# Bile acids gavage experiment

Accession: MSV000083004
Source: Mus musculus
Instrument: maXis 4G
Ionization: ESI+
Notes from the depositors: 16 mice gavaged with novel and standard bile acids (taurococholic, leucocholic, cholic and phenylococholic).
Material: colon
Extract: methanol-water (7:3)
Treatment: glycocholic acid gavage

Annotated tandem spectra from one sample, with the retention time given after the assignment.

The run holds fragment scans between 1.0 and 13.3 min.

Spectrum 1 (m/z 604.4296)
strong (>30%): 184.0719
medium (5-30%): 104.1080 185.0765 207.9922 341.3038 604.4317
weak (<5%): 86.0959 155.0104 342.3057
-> lysophosphatidylcholine; LPC 24:2; C32H62NO7P; [M+H]+. Observed at 8.2 min.
Fragment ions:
  604.4317 C32H63NO7P+ precursor
  341.3038 C21H41O3+

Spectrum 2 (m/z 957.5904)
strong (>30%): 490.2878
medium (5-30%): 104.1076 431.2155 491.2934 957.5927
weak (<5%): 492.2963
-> The ion is C44H92N2NaO14P2+. Class: Glycerophospholipids. Observed at 6.0 min.
Fragment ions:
  957.5927 C44H92N2NaO14P2+ precursor
  104.1076 C5H14NO+

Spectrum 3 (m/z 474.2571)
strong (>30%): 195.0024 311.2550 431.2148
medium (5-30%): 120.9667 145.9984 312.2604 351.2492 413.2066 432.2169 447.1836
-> The ion is C21H42NNaO7P+. Class: Glycerophospholipids. Observed at 6.1 min.
Fragment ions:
  431.2148 C19H37NaO7P+ (C2H5N lost)
  413.2066 C19H35NaO6P+ (C2H7NO lost)
  351.2492 C19H36NaO4+
  311.2550 C17H36NaO3+
  195.0024 C3H9NaO6P+
  145.9984 C2H6NNaO3P+

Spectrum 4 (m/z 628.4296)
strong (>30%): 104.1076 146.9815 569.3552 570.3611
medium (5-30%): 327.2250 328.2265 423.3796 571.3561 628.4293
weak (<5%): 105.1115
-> [M+Na]+ of LPC 24:1, C32H64NO7P. Observed at 8.9 min.
Fragment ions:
  628.4293 C32H64NNaO7P+ precursor
  569.3552 C29H55NaO7P+ (C3H9N lost)
  423.3796 C25H52NaO3+
  146.9815 C2H5NaO4P+
  104.1076 C5H14NO+

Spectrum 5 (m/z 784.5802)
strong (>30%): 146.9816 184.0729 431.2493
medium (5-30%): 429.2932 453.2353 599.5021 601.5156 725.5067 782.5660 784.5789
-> [M+H]+ of PC 36:3, C44H82NO8P. Observed at 8.4 min.
Fragment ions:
  784.5789 C44H83NO8P+ precursor
  599.5021 C39H67O4+

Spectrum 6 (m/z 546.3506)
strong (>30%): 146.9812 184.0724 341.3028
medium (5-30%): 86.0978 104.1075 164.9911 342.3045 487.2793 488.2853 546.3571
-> The ion is C26H54NNaO7P+. Class: Glycerophospholipids. Observed at 7.1 min.
Fragment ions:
  546.3571 C26H54NNaO7P+ precursor
  487.2793 C23H45NaO7P+ (C3H9N lost)
  146.9812 C2H5NaO4P+
  104.1075 C5H14NO+

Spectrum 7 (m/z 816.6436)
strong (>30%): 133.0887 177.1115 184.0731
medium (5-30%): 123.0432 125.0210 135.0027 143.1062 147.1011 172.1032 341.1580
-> Fragments are those of a phosphatidylcholine. Mass fits PC 38:1, C46H90NO8P, as [M+H]+. Only the total of carbons and double bonds is known. Observed at 9.6 min.
Fragment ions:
  147.1011 C7H15O3+
  143.1062 C8H15O2+
  123.0432 C7H7O2+

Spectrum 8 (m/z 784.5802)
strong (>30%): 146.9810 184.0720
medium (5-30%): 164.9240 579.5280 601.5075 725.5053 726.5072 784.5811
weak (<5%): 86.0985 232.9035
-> The ion is C44H83NO8P+. Class: Glycerophospholipids. Observed at 13.2 min.
Fragment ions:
  784.5811 C44H83NO8P+ precursor
  726.5072 C40H73NO8P+ (C4H10 lost)

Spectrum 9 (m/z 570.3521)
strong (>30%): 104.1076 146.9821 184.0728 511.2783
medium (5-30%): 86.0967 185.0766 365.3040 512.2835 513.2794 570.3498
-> The ion is C28H54NNaO7P+. Class: Glycerophospholipids. Observed at 6.9 min.
Fragment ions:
  570.3498 C28H54NNaO7P+ precursor
  511.2783 C25H45NaO7P+ (C3H9N lost)
  146.9821 C2H5NaO4P+
  104.1076 C5H14NO+
  86.0967 C5H12N+

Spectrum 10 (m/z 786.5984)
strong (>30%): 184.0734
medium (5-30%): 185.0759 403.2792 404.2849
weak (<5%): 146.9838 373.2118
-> The ion is C44H85NO8P+. Class: Glycerophospholipids. Observed at 8.2 min.

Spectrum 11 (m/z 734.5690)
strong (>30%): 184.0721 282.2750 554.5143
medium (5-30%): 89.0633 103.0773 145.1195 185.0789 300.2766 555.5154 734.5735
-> PC 32:0, C40H80NO8P, [M+H]+; phosphatidylcholine by its class-specific fragments. Sum composition; the individual chains are not resolved. Observed at 9.8 min.
Fragment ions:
  734.5735 C40H81NO8P+ precursor
  554.5143 C34H68NO4+

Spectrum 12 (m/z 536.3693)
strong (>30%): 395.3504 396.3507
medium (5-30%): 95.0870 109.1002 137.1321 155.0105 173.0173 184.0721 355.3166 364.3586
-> The ion is C27H55NO7P+. Class: Glycerophospholipids. Observed at 7.9 min.
Fragment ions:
  395.3504 C25H47O3+
  364.3586 C24H46NO+
  155.0105 C3H8O5P+
  137.1321 C10H17+
  109.1002 C8H13+

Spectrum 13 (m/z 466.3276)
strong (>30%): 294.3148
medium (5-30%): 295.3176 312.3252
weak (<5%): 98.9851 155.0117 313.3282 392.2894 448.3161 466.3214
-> The ion is C23H49NO6P+. Class: Glycerophospholipids. Observed at 7.4 min.
Fragment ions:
  312.3252 C20H42NO+
  294.3148 C20H40N+

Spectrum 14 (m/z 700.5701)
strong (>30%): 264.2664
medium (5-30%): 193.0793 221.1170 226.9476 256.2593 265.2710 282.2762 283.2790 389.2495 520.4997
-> HexCer 18:1;O2/16:0, C40H77NO8, [M+H]+; hexosylceramide by its class-specific fragments. Observed at 10.5 min.
Fragment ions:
  221.1170 C13H17O3+

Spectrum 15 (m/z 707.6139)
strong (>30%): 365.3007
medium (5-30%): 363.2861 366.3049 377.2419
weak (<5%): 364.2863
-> The ion is C42H84NaO6+. Observed at 8.8 min.
Fragment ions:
  365.3007 C21H42NaO3+
  363.2861 C21H40NaO3+

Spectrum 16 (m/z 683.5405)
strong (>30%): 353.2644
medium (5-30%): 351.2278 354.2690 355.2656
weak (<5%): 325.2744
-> The ion is C38H76NaO8+. Observed at 8.3 min.
Fragment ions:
  353.2644 C19H38NaO4+

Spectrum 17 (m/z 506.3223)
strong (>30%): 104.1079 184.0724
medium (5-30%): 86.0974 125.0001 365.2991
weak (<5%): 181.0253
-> The ion is C25H49NO7P+. Class: Glycerophospholipids. Observed at 6.9 min.
Fragment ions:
  125.0001 C2H6O4P+
  104.1079 C5H14NO+
